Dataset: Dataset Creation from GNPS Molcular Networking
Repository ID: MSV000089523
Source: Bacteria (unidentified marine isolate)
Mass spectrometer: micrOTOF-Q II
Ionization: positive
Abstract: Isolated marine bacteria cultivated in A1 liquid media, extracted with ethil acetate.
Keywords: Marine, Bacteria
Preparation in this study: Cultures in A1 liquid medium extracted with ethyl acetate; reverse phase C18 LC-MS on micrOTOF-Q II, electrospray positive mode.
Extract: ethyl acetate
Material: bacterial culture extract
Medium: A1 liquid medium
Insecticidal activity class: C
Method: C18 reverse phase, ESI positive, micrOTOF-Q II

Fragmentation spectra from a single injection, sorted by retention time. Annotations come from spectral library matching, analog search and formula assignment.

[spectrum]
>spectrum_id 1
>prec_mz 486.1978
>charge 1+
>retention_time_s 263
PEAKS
ion at 110.0784, 0.085 [C4H10F2N+]
ion at 130.0668, 0.064 [C6H9FNO+]
ion at 272.1222, 0.045
ion at 277.1169, 0.335
ion at 278.1211, 0.033
ion at 285.1296, 0.129 [C13H16F3N4+]
ion at 286.1434, 0.032 [C15H17FN5+]
ion at 295.0679, 0.026 [C17H9F2N2O+]
ion at 317.1258, 0.065
ion at 318.1308, 0.054 [C18H16N5O+]
ion at 326.1346, 0.024
ion at 328.1087, 0.024
ion at 339.1036, 0.030 [C18H13F2N4O+]
ion at 368.1400, 0.034
ion at 410.1783, 0.029
ion at 468.1882, 0.150 [C22H21F3N9+ loss of H2O]
ion at 469.1887, 0.042
ion at 486.1981, 1.000 [C22H23F3N9O+ (precursor)]
Assignment: C22H23F3N9O+ fits the precursor and fragments; [M+H]+ of C22H22F3N9O. Structure not assigned.

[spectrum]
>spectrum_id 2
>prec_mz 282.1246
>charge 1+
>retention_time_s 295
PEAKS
ion at 94.0509, 0.060
ion at 101.0501, 0.043
ion at 103.0490, 0.089 [C3H7N2O2+]
ion at 104.0509, 0.049
ion at 106.0552, 0.067
ion at 108.0471, 0.084
ion at 110.0618, 0.043
ion at 115.0533, 0.172 [C9H7+]
ion at 117.0560, 0.174
ion at 121.0629, 0.059
ion at 123.0778, 0.071
ion at 130.0639, 1.000 [C9H8N+]
ion at 131.0676, 0.181
ion at 147.0811, 0.049 [C10H11O+]
ion at 158.0608, 0.192
ion at 159.0639, 0.051
ion at 265.1125, 0.076
ion at 266.1234, 0.084
Assignment: Likely formula C16H15N3O2 ([M+H]+, ion C16H16N3O2+). Class: Indoles and derivatives.

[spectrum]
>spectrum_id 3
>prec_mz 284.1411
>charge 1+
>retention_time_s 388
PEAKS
ion at 115.0539, 0.042 [C9H7+]
ion at 154.0652, 0.042 [C11H8N+]
ion at 155.0719, 0.018
ion at 168.0717, 0.018
ion at 181.0791, 0.053
ion at 182.0867, 0.232
ion at 183.0876, 0.031
ion at 206.0860, 0.072
ion at 209.1061, 0.018
ion at 221.1086, 0.030
ion at 237.1037, 0.021
ion at 249.1028, 0.218 [C16H13N2O+ loss of H2O + NH3]
ion at 250.1060, 0.043
ion at 266.1274, 0.126 [C16H16N3O+ loss of H2O]
ion at 267.1133, 1.000 [C16H15N2O2+ loss of NH3]
ion at 268.1166, 0.245
ion at 269.1162, 0.030
ion at 284.1385, 0.692 [C16H18N3O2+ (precursor)]
Assignment: Likely formula C16H17N3O2 ([M+H]+, ion C16H18N3O2+).
Possible structures for C16H17N3O2 [M+H]+ (probability): NC(=O)C(CCO)Cc1nccc2c1[nH]c1ccccc12 (in silico) (0.16) | not listed (0.84)

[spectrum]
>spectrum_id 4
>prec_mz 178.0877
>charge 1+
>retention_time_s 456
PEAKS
ion at 89.0355, 0.089
ion at 91.0527, 0.080 [C7H7+ loss of C3H5NO2]
ion at 103.0538, 0.133 [C8H7+ loss of C2H5NO2]
ion at 104.0466, 0.578
ion at 105.0589, 0.132
ion at 106.0657, 0.115 [C7H8N+ loss of C3H4O2]
ion at 113.0346, 0.103
ion at 115.0532, 0.930 [C9H7+ loss of CH5NO2]
ion at 116.0516, 0.311
ion at 117.0567, 1.000
ion at 118.0621, 0.445
ion at 130.0638, 0.147 [C9H8N+ loss of CH4O2]
ion at 132.0686, 0.776
ion at 133.0624, 0.080
ion at 140.0448, 0.117
ion at 142.0647, 0.172 [C10H8N+ loss of 2 H2O]
ion at 160.0738, 0.337 [C10H10NO+ loss of H2O]
ion at 161.0754, 0.063
Assignment: Likely formula C10H11NO2 ([M+H]+, ion C10H12NO2+).

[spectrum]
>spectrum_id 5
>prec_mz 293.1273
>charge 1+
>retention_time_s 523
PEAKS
ion at 92.0486, 0.034
ion at 103.0514, 0.082
ion at 110.0688, 0.019
ion at 118.0657, 0.028
ion at 120.0440, 0.478 [C7H6NO+]
ion at 121.0430, 0.066
ion at 128.0462, 0.022
ion at 130.0647, 1.000 [C9H8N+]
ion at 131.0662, 0.140
ion at 132.0438, 0.031
ion at 142.0613, 0.019
ion at 148.0680, 0.021
ion at 158.0591, 0.161 [C10H8NO+]
ion at 159.0717, 0.024
ion at 275.1216, 0.089
ion at 276.1335, 0.019
ion at 284.1078, 0.019
ion at 293.1251, 0.283 [C18H17N2O2+ (precursor)]
Assignment: Likely formula C18H16N2O2 ([M+H]+, ion C18H17N2O2+).

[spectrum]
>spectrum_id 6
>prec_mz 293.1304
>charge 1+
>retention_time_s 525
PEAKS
ion at 103.0535, 0.132 [C8H7+]
ion at 104.0515, 0.016
ion at 110.0541, 0.020
ion at 115.0563, 0.029
ion at 117.0520, 0.029
ion at 118.0624, 0.047
ion at 119.0600, 0.022
ion at 120.0434, 0.359 [C7H6NO+]
ion at 121.0478, 0.024
ion at 128.0519, 0.027
ion at 129.0574, 0.024
ion at 130.0640, 1.000 [C9H8N+]
ion at 131.0679, 0.157
ion at 158.0585, 0.090 [C10H8NO+]
ion at 159.0608, 0.020
ion at 275.1241, 0.089
ion at 276.1239, 0.027
ion at 293.1278, 0.266 [C18H17N2O2+ (precursor)]
Assignment: Likely formula C18H16N2O2 ([M+H]+, ion C18H17N2O2+).

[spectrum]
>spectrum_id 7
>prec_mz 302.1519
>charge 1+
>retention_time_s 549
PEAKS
ion at 99.0522, 0.082
ion at 104.0458, 0.080
ion at 106.0586, 0.116
ion at 108.0423, 0.071
ion at 128.0481, 0.079 [C9H6N+]
ion at 130.0639, 0.191 [C9H8N+]
ion at 132.0442, 0.110 [C8H6NO+]
ion at 146.0678, 0.055
ion at 256.1555, 0.081
ion at 264.1117, 0.056
ion at 274.1528, 0.048 [C15H20N3O2+ loss of CO]
ion at 282.1225, 0.171
ion at 283.1333, 0.116
ion at 284.1391, 1.000 [C16H18N3O2+ loss of H2O]
ion at 285.1448, 0.167
ion at 286.1490, 0.083
ion at 287.0776, 0.073
ion at 300.1315, 0.255
Assignment: Ion formula probably C16H20N3O3+.

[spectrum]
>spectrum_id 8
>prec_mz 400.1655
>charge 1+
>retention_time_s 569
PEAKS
ion at 107.0363, 0.011
ion at 134.0446, 0.053
ion at 165.0237, 0.015
ion at 182.0529, 0.045
ion at 194.0538, 0.014
ion at 250.1132, 0.010
ion at 266.1037, 0.014
ion at 268.1224, 1.000 [C11H18N5OS+]
ion at 269.1234, 0.156
ion at 270.1183, 0.055 [C10H16N5O4+]
ion at 400.1637, 0.938 [C16H26N5O5S+ (precursor)]
Assignment: Likely formula C16H25N5O5S ([M+H]+, ion C16H26N5O5S+).
Possible structures for C16H25N5O5S [M+H]+ (probability): CSc1nc(NCCC(C)CO)c2ncn(C3OC(CO)C(O)C3O)c2n1 (0.46) | not listed (0.54)

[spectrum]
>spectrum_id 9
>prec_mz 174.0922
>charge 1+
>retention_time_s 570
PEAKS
ion at 94.0643, 0.288 [C6H8N+ loss of C5H4O]
ion at 98.0555, 0.159
ion at 103.0495, 0.288
ion at 104.0450, 0.203
ion at 112.0146, 0.277
ion at 112.9723, 0.063
ion at 115.0531, 1.000 [C9H7+ loss of C2H5NO]
ion at 116.0509, 0.509
ion at 117.0565, 0.439
ion at 128.0441, 0.148
ion at 130.0654, 0.531 [C9H8N+ loss of C2H4O]
ion at 131.0594, 0.133
ion at 142.1057, 0.059
ion at 143.0856, 0.214
ion at 144.0798, 0.281 [C10H10N+ loss of CH2O]
ion at 155.0746, 0.066
ion at 156.0740, 0.166
ion at 162.9948, 0.041
Assignment: Likely formula C11H11NO ([M+H]+, ion C11H12NO+).

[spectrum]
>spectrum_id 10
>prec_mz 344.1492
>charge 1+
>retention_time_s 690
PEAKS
ion at 89.0374, 0.130 [C7H5+]
ion at 91.0490, 0.284
ion at 92.0526, 0.068
ion at 95.0448, 0.063
ion at 103.0488, 0.068
ion at 106.0407, 0.068
ion at 117.0337, 1.000 [C8H5O+]
ion at 118.0406, 0.072
ion at 119.0481, 0.223 [C8H7O+]
ion at 120.0516, 0.040
ion at 130.0595, 0.043
ion at 136.0536, 0.052
ion at 145.0293, 0.268
ion at 146.0323, 0.040
ion at 149.0580, 0.118 [C9H9O2+]
ion at 151.0751, 0.038
ion at 177.0545, 0.191 [C10H9O3+]
ion at 344.1467, 0.132 [C19H22NO5+ (precursor)]
Assignment: The ion is C19H22NO5+.

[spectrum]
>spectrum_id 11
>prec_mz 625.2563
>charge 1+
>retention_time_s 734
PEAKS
ion at 121.0637, 0.131 [C8H9O+]
ion at 263.0885, 0.022
ion at 265.0846, 0.064 [C17H13O3+]
ion at 282.0923, 0.126 [C20H12NO+]
ion at 283.0894, 0.029
ion at 291.0697, 0.070
ion at 292.0746, 0.018
ion at 295.1259, 0.023
ion at 297.1149, 0.041
ion at 323.0893, 0.159 [C19H15O5+]
ion at 364.1148, 0.040 [C21H18NO5+]
ion at 460.1727, 0.266 [C27H26NO6+]
ion at 461.1798, 0.083
ion at 488.1691, 1.000 [C28H26NO7+]
ion at 489.1720, 0.311
ion at 490.1774, 0.054
ion at 491.1748, 0.017
ion at 625.2508, 0.054 [C36H37N2O8+ (precursor)]
Assignment: Likely formula C36H36N2O8 ([M+H]+, ion C36H37N2O8+).
Possible structures for C36H36N2O8 [M+H]+ (probability): Cannabisin D, COc1cc(C2c3cc(O)c(OC)cc3C=C(C(=O)NCCc3ccc(O)cc3)C2C(=O)NCCc2ccc(O)cc2)ccc1O (0.11) | COc1cc(C2c3cc(O)c(OC)cc3C(=CC(=O)NCCc3ccc(O)cc3)C2C(=O)NCCc2ccc(O)cc2)ccc1O (0.05) | Grossamide or its isomer, COc1cc(C2Oc3c(OC)cc(C=CC(=O)NCCc4ccc(O)cc4)cc3C2C(=O)NCCc2ccc(O)cc2)ccc1O (0.03) | COc1cc(C=C(C(=O)NCCc2ccc(O)cc2)C(=Cc2ccc(O)c(OC)c2)C(=O)NCCc2ccc(O)cc2)ccc1O (0.03) | not listed (0.78)

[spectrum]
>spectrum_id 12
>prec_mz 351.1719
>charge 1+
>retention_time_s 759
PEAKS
ion at 91.0475, 0.073
ion at 103.0544, 0.083 [C8H7+]
ion at 105.0584, 0.038
ion at 115.0507, 0.095 [C4H7N2O2+]
ion at 117.0661, 0.132 [C4H9N2O2+]
ion at 118.0641, 0.235 [C8H8N+]
ion at 128.0599, 0.053
ion at 130.0653, 1.000 [C9H8N+]
ion at 131.0686, 0.149
ion at 132.0783, 0.079
ion at 143.0706, 0.061 [C7H11O3+]
ion at 144.0821, 0.250
ion at 155.0730, 0.054
ion at 173.0829, 0.036
ion at 289.1276, 0.052
ion at 295.1059, 0.037
ion at 305.2173, 0.041
ion at 349.1991, 0.039
Assignment: Likely formula C21H22N2O3 ([M+H]+, ion C21H23N2O3+).
Possible structures for C21H22N2O3 [M+H]+ (probability): OCCc1c(C(c2c[nH]c3ccccc23)C(O)CO)[nH]c2ccccc12 (0.43) | 5,5-bis(1H-indol-3-yl)pentane-1,2,3-triol, OCC(O)C(O)CC(c1c[nH]c2ccccc12)c1c[nH]c2ccccc12 (0.13) | not listed (0.44)

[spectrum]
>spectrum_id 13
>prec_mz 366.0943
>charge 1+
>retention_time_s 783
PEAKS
ion at 115.0596, 0.093
ion at 116.0454, 0.191 [C3H6N3O2+]
ion at 118.0313, 1.000 [C4H8NOS+]
ion at 131.0717, 0.063
ion at 142.0669, 0.049
ion at 144.0458, 0.660
ion at 145.0538, 0.067
ion at 270.1163, 0.076
ion at 272.1150, 0.056
ion at 309.1017, 0.055
ion at 316.1571, 0.170
ion at 323.1403, 0.065
ion at 324.0906, 0.090
ion at 325.0865, 0.059
ion at 347.1681, 0.048
ion at 348.0938, 0.050
ion at 349.1549, 0.069
ion at 364.2281, 0.107
Assignment: Best formula C16H16FN3O4S as [M+H]+; not identified further.

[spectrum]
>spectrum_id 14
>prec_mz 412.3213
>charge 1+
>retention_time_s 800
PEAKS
ion at 91.0457, 0.006
ion at 93.0696, 0.006 [C7H9+]
ion at 98.0932, 0.020
ion at 105.0670, 0.016
ion at 107.0794, 0.013
ion at 109.0945, 0.007
ion at 117.0684, 0.005 [C9H9+]
ion at 119.0848, 0.008 [C9H11+]
ion at 145.1012, 0.009 [C11H13+]
ion at 269.1894, 0.021 [C19H25O+]
ion at 270.1983, 0.006
ion at 384.3272, 0.027 [C26H42NO+ loss of CO]
ion at 385.3185, 0.007
ion at 394.3066, 0.037 [C27H40NO+ loss of H2O]
ion at 395.3079, 0.016
ion at 396.3073, 0.007
ion at 410.3016, 0.021
ion at 412.3196, 1.000 [C27H42NO2+ (precursor)]
Assignment: The ion is C27H42NO2+.

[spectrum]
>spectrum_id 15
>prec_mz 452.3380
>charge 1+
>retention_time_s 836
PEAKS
ion at 95.0766, 0.025
ion at 105.0700, 0.085 [C8H9+]
ion at 275.1422, 0.030
ion at 277.1866, 0.034
ion at 295.2278, 0.027
ion at 319.2462, 0.042 [C17H35O5+]
ion at 320.1208, 0.031
ion at 337.2545, 0.173
ion at 338.2662, 0.067 [C20H36NO3+]
ion at 379.2762, 0.025
ion at 398.3068, 1.000 [C26H40NO2+ loss of 3 H2O]
ion at 399.3069, 0.256 [C23H43O5+ loss of C3H3N]
ion at 400.3203, 0.031
ion at 416.3136, 0.295 [C26H42NO3+ loss of 2 H2O]
ion at 417.3201, 0.052
ion at 433.1530, 0.025
ion at 434.3175, 0.073
ion at 450.2422, 0.057
Assignment: Likely formula C26H45NO5 ([M+H]+, ion C26H46NO5+). Class: Steroids and steroid derivatives.

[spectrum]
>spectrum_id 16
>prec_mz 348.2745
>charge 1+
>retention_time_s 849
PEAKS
ion at 93.0625, 0.043
ion at 95.0789, 0.094
ion at 105.0694, 0.108 [C8H9+]
ion at 107.0877, 0.167
ion at 109.0996, 0.537 [C8H13+]
ion at 117.0721, 0.052
ion at 119.0827, 0.053
ion at 123.0879, 0.031
ion at 125.0930, 0.116
ion at 135.1181, 0.032
ion at 155.1084, 0.094
ion at 173.1182, 0.108
ion at 259.2064, 0.063 [C18H27O+ loss of H11NO4]
ion at 277.2164, 1.000 [C18H29O2+ loss of H9NO3]
ion at 278.2191, 0.209
ion at 295.2259, 0.492 [C18H31O3+ loss of 2 H2O + NH3]
ion at 296.2309, 0.144
ion at 346.1403, 0.032
Assignment: Likely formula C18H34O5 ([M+NH4]+, ion C18H38NO5+).

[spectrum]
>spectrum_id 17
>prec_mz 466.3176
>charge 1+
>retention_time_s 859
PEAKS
ion at 95.0825, 0.020
ion at 105.0697, 0.039
ion at 107.0834, 0.036
ion at 119.0849, 0.019
ion at 120.0393, 0.025
ion at 143.0819, 0.015
ion at 295.2046, 0.018
ion at 302.1774, 0.017
ion at 319.2449, 0.067 [C17H35O5+]
ion at 320.2417, 0.025
ion at 337.2519, 0.371 [C24H33O+]
ion at 338.2546, 0.070
ion at 412.2850, 1.000 [C26H38NO3+ loss of 3 H2O]
ion at 413.2882, 0.219
ion at 414.2862, 0.054
ion at 430.2965, 0.200 [C26H40NO4+ loss of 2 H2O]
ion at 431.2988, 0.025
ion at 448.3057, 0.030 [C26H42NO5+ loss of H2O]
Assignment: Formula C26H43NO6, ion [M+H]+. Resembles glycocholic acid (CC(CCC(=O)NCC(=O)O)C1CCC2C3C(O)CC4CC(O)CCC4(C)C3CC(O)C12C) but not peak for peak; possibly an isomer.

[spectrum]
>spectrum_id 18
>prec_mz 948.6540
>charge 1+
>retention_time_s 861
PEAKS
ion at 319.2316, 0.314
ion at 337.2441, 0.332
ion at 412.2865, 0.673 [C19H42NO8+]
ion at 412.4032, 0.282
ion at 413.2821, 0.996
ion at 414.2670, 0.405 [C18H40NO9+]
ion at 431.2937, 0.673 [C30H39O2+]
ion at 466.3068, 0.623
ion at 483.3660, 0.286 [C28H51O6+]
ion at 484.3402, 0.750 [C30H46NO4+]
ion at 485.3503, 0.314 [C33H45N2O+]
ion at 486.1679, 0.318
ion at 488.2984, 1.000
ion at 622.2235, 0.368
ion at 683.9567, 0.341
ion at 932.5896, 0.405
ion at 933.6330, 0.364
ion at 934.6276, 0.268 [C51H88N3O12+ loss of CH2]
Assignment: [2M+NH4]+ of C26H43NO6: glycocholic acid, CC(CCC(=O)NCC(=O)O)C1CCC2C3C(O)CC4CC(O)CCC4(C)C3CC(O)C12C, or an isomer much like it. This ion alone may not settle the call.

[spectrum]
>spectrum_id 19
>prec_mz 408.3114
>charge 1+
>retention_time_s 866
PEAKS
ion at 91.0498, 0.027
ion at 100.0729, 0.062
ion at 105.0690, 0.112 [C8H9+]
ion at 107.0848, 0.066 [C8H11+]
ion at 119.0843, 0.098 [C9H11+]
ion at 131.0840, 0.037 [C10H11+]
ion at 133.0990, 0.044
ion at 143.0854, 0.031 [C11H11+]
ion at 145.1021, 0.039
ion at 319.2423, 0.189 [C24H31+ loss of H11NO4]
ion at 320.2475, 0.043
ion at 337.2525, 0.550 [C24H33O+ loss of H9NO3]
ion at 338.2555, 0.142
ion at 354.2800, 1.000 [C24H36NO+ loss of 3 H2O]
ion at 355.2812, 0.277
ion at 356.2817, 0.037
ion at 372.2901, 0.170 [C24H38NO2+ loss of 2 H2O]
ion at 373.2912, 0.033
Assignment: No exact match. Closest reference: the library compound, CC(CCC(=O)OCCN)C1CCC2C3C(O)CC4CC(O)CCC4(C)C3CC(O)C12C ([M+H]+ 452.3370), shifted by -44.0262 (-C2H4O). (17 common, 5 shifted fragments) Likely C24H41NO4, observed as [M+H]+. The link is tentative.

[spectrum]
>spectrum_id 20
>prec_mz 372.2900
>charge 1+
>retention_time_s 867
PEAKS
ion at 100.0759, 0.094 [C5H10NO+]
ion at 105.0692, 0.153 [C8H9+]
ion at 107.0802, 0.086
ion at 133.0975, 0.051
ion at 295.2417, 0.037
ion at 299.2411, 0.045
ion at 309.2538, 0.049 [C23H33+ loss of CH5NO2]
ion at 317.2463, 0.064 [C21H33O2+ loss of C3H5N]
ion at 319.2369, 0.201
ion at 320.2538, 0.053
ion at 337.2524, 0.671 [C24H33O+ loss of H2O + NH3]
ion at 338.2600, 0.190
ion at 339.2668, 0.027
ion at 353.2527, 0.032
ion at 354.2758, 1.000 [C24H36NO+ loss of H2O]
ion at 355.2743, 0.195
ion at 356.2738, 0.068
ion at 372.2856, 0.204 [C24H38NO2+ (precursor)]
Assignment: The ion is C24H38NO2+.

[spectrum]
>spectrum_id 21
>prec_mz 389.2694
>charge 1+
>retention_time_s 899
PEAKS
ion at 95.0837, 0.037
ion at 105.0691, 0.105 [C8H9+]
ion at 107.0804, 0.051
ion at 119.0826, 0.064
ion at 133.0957, 0.042
ion at 271.1663, 0.104 [C18H23O2+]
ion at 307.2412, 0.037
ion at 311.2045, 0.056
ion at 317.2260, 0.141 [C24H29+ loss of H8O4]
ion at 325.2471, 0.069
ion at 335.2375, 0.552 [C24H31O+ loss of 3 H2O]
ion at 336.2439, 0.128
ion at 353.2481, 1.000 [C24H33O2+ loss of 2 H2O]
ion at 354.2504, 0.291
ion at 355.2525, 0.045
ion at 371.2580, 0.418 [C24H35O3+ loss of H2O]
ion at 372.2617, 0.126
ion at 389.2679, 0.161 [C24H37O4+ (precursor)]
Assignment: The ion is C24H37O4+. Class: Steroids and steroid derivatives.

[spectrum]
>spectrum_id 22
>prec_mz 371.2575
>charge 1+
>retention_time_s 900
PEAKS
ion at 95.0815, 0.036
ion at 105.0660, 0.060
ion at 107.0820, 0.032
ion at 129.0681, 0.034
ion at 131.0855, 0.056 [C10H11+]
ion at 263.1764, 0.024
ion at 297.1749, 0.027
ion at 299.2112, 0.031
ion at 307.2370, 0.035
ion at 311.2039, 0.025
ion at 317.2182, 0.069
ion at 335.2380, 0.440 [C24H31O+ loss of 2 H2O]
ion at 336.2401, 0.099
ion at 337.2381, 0.036
ion at 353.2459, 1.000 [C24H33O2+ loss of H2O]
ion at 354.2511, 0.272
ion at 355.2528, 0.025
ion at 371.2578, 0.709 [C24H35O3+ (precursor)]
Assignment: The ion is C24H35O3+. Class: Steroids and steroid derivatives.

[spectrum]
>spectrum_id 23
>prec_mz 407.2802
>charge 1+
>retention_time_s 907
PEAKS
ion at 91.0528, 0.031
ion at 105.0694, 0.108 [C8H9+]
ion at 119.0834, 0.070
ion at 131.0852, 0.033
ion at 271.1703, 0.034
ion at 297.1814, 0.029
ion at 307.2437, 0.250
ion at 308.2475, 0.046
ion at 317.2311, 0.030
ion at 325.2552, 0.040
ion at 335.2390, 0.235
ion at 353.2475, 1.000 [C24H33O2+ loss of 3 H2O]
ion at 354.2485, 0.242
ion at 355.2556, 0.050
ion at 371.2588, 0.245 [C24H35O3+ loss of 2 H2O]
ion at 372.2596, 0.079
ion at 389.2675, 0.129 [C24H37O4+ loss of H2O]
ion at 390.2744, 0.028
Assignment: The ion is C24H39O5+. Class: Steroids and steroid derivatives.

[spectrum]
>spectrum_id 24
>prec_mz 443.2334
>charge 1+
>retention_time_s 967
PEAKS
ion at 93.0640, 0.019
ion at 300.1217, 0.018
ion at 325.2483, 0.032
ion at 353.2582, 0.034
ion at 355.1117, 0.090
ion at 371.1569, 0.037
ion at 371.2510, 0.040
ion at 372.1281, 0.022
ion at 387.2133, 0.019
ion at 399.1683, 0.579 [C25H23N2O3+ loss of C3H8]
ion at 400.1753, 0.172
ion at 408.2996, 0.021
ion at 413.1892, 0.044
ion at 414.2942, 0.020
ion at 424.2879, 0.036
ion at 425.1830, 0.027
ion at 441.2629, 0.024
ion at 443.2331, 1.000 [C28H31N2O3+ (precursor)]
Assignment: The ion is C28H31N2O3+.

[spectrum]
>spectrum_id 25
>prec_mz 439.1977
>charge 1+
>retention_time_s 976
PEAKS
ion at 120.0799, 0.020
ion at 144.0574, 0.026
ion at 167.0592, 0.027
ion at 185.0707, 0.013
ion at 280.1443, 1.000 [C17H18N3O+]
ion at 281.1444, 0.205
ion at 287.1501, 0.020
ion at 288.1276, 0.018
ion at 307.1135, 0.018
ion at 308.1412, 0.321
ion at 309.1369, 0.046 [C22H17N2+]
ion at 351.2307, 0.016
ion at 380.3352, 0.018
ion at 385.2310, 0.020
ion at 387.2434, 0.021
ion at 420.1897, 0.017
ion at 423.2671, 0.050
ion at 437.2717, 0.025
Assignment: Likely formula C23H26N4O5 ([M+H]+, ion C23H27N4O5+).

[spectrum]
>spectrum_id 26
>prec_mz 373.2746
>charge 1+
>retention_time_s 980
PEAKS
ion at 91.0501, 0.040
ion at 105.0669, 0.172
ion at 107.0860, 0.113 [C8H11+]
ion at 109.0955, 0.025
ion at 117.0690, 0.036
ion at 119.0834, 0.109
ion at 129.0652, 0.037
ion at 131.0829, 0.027
ion at 133.0993, 0.039
ion at 261.1811, 0.051
ion at 326.1227, 0.028
ion at 327.0965, 0.025
ion at 337.2521, 0.099 [C24H33O+ loss of 2 H2O]
ion at 338.2578, 0.044
ion at 355.2637, 1.000 [C24H35O2+ loss of H2O]
ion at 356.2663, 0.241
ion at 357.2718, 0.042
ion at 373.2703, 0.644 [C24H37O3+ (precursor)]
Assignment: The ion is C24H37O3+.

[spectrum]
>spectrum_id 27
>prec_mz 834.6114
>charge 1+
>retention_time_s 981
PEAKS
ion at 355.2652, 0.484
ion at 356.2702, 0.446
ion at 357.2686, 0.058
ion at 373.2729, 1.000 [C24H37O3+]
ion at 374.2805, 0.670 [C27H36N+]
ion at 375.2785, 0.173
ion at 391.2822, 0.090 [C24H39O4+]
ion at 392.2840, 0.068
ion at 426.3253, 0.723
ion at 427.3293, 0.365
ion at 428.3333, 0.056
ion at 429.2520, 0.157 [C33H33+]
ion at 431.2746, 0.203
ion at 782.5605, 0.070
ion at 800.5750, 0.076
ion at 817.5778, 0.180 [C48H81O10+ loss of NH3]
ion at 818.5875, 0.439
ion at 819.5830, 0.234
Assignment: Ion formula probably C48H84NO10+.

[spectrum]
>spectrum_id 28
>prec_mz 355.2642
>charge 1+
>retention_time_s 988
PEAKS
ion at 91.0507, 0.032
ion at 95.0812, 0.019
ion at 105.0696, 0.107 [C8H9+]
ion at 107.0850, 0.061 [C8H11+]
ion at 109.0926, 0.020
ion at 117.0702, 0.014 [C9H9+]
ion at 119.0846, 0.068 [C9H11+]
ion at 131.0835, 0.023 [C10H11+]
ion at 133.0987, 0.024
ion at 135.1168, 0.011 [C10H15+]
ion at 145.1080, 0.012
ion at 159.1154, 0.012 [C12H15+]
ion at 259.1677, 0.019 [C17H23O2+ loss of C7H12]
ion at 261.1876, 0.024
ion at 273.1849, 0.017 [C18H25O2+ loss of C6H10]
ion at 319.2380, 0.030 [C24H31+ loss of 2 H2O]
ion at 337.2509, 0.050 [C24H33O+ loss of H2O]
ion at 355.2636, 1.000 [C24H35O2+ (precursor)]
Assignment: Ion formula probably C24H35O2+.

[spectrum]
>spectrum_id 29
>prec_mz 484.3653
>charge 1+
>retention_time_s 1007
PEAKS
ion at 105.0706, 0.082 [C8H9+]
ion at 110.0572, 0.090
ion at 130.0649, 0.090
ion at 138.0676, 0.082
ion at 266.1229, 0.090
ion at 297.1241, 0.072
ion at 309.1330, 0.094
ion at 363.2062, 0.068
ion at 375.2333, 0.068
ion at 413.3041, 1.000 [C27H41O3+ loss of H9NO3]
ion at 414.3075, 0.121
ion at 429.2940, 0.088
ion at 431.3042, 0.271
ion at 432.3037, 0.074
ion at 448.2158, 0.077
ion at 466.2109, 0.072
ion at 482.1840, 0.097
ion at 482.3118, 0.085
Assignment: The ion is C27H50NO6+. Class: Steroids and steroid derivatives.
Possible structures for C27H46O6 [M+NH4]+ (probability): CC(CCC(O)C(C)C(=O)O)C1CCC2C3C(O)CC4CC(O)CCC4(C)C3CC(O)C12C (0.14) | COCCOC(=O)CCC(C)C1CCC2C3C(O)CC4CC(O)CCC4(C)C3CC(O)C12C (0.11) | CC(CC(O)CC(C)C1CCC2C3C(O)CC4CC(O)CCC4(C)C3CC(O)C12C)C(=O)O (0.06) | CC(CCC(O)C(C)C1CCC2C3C(O)CC4CC(O)CCC4(C)C3CC(O)C12C)C(=O)O (0.06) | CC(CCCC(C)C1CCC2C3C(O)C(O)C4CC(O)CCC4(C)C3CC(O)C12C)C(=O)O (0.05) | not listed (0.58)
